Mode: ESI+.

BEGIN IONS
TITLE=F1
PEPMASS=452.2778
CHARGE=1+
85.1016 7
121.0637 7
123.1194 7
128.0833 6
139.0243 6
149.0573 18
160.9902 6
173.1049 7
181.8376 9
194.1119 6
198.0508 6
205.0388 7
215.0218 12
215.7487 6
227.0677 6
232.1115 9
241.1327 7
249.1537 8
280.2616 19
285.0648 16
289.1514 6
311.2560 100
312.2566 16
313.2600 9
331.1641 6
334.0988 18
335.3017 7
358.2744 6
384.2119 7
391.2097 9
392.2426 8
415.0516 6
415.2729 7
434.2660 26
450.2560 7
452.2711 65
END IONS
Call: LPE 16:1, C21H42NO7P, [M+H]+; lysophosphatidylethanolamine by its class-specific fragments. Observed at 320 s.
Peak assignments: 85.1016: C6H13+; 121.0637: C8H9O+; 227.0677: C7H16O6P+; 280.2616: C18H34NO+; 311.2560: C19H35O3+; 384.2119: C16H35NO7P+ (C5H8 lost); 434.2660: C21H41NO6P+ (H2O lost)

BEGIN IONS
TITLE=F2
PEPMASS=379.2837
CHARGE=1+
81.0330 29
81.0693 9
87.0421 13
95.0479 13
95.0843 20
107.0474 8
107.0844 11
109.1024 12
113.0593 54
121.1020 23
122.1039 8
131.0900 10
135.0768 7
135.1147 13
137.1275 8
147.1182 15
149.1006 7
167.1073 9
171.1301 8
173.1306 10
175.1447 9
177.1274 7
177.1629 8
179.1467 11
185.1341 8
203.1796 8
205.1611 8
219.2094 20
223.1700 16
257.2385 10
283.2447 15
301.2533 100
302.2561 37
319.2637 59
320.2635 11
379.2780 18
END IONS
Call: Ion formula C23H39O4+; adduct and structure open. This ion alone may not settle the call. Estimated probability 0.97. Observed at 425 s.
Peak assignments: 81.0330: C5H5O+; 81.0693: C6H9+; 107.0844: C8H11+; 113.0593: C6H9O2+; 121.1020: C9H13+; 167.1073: C10H15O2+; 177.1274: C12H17O+; 177.1629: C13H21+; 203.1796: C15H23+; 219.2094: C16H27+; 223.1700: C14H23O2+; 301.2533: C21H33O+ (C2H6O3 lost); 319.2637: C21H35O2+ (C2H4O2 lost)

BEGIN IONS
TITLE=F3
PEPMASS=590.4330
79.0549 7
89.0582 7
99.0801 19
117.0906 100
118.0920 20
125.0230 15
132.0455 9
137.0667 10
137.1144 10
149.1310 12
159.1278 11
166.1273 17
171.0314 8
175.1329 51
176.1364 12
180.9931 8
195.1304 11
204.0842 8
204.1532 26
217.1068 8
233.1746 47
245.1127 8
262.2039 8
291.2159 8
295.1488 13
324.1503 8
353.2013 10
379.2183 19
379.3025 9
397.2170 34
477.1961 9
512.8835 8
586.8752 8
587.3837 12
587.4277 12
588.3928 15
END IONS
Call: No annotation. Observed at 446 s.

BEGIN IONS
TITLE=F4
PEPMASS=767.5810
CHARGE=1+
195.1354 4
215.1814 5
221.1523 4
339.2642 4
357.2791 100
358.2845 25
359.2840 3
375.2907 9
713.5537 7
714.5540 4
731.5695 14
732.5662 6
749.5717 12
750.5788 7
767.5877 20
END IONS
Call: Ion formula C48H79O7+; adduct and structure open. Estimated probability 0.99. Observed at 487 s.
Peak assignments: 357.2791: C24H37O2+; 375.2907: C24H39O3+; 749.5717: C48H77O6+ (H2O lost); 767.5877: C48H79O7+ precursor

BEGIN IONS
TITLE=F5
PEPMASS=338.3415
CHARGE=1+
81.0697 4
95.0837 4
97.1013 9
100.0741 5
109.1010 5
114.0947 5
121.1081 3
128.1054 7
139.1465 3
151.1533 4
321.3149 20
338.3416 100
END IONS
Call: Ion formula C22H44NO+; adduct and structure open. Estimated probability 1.00. Observed at 498 s.
Peak assignments: 81.0697: C6H9+; 97.1013: C7H13+; 109.1010: C8H13+; 321.3149: C22H41O+ (NH3 lost); 338.3416: C22H44NO+ precursor

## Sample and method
Species: Homo sapiens
Instrument: maXis
Material: feces
Study: Danone fermentation study
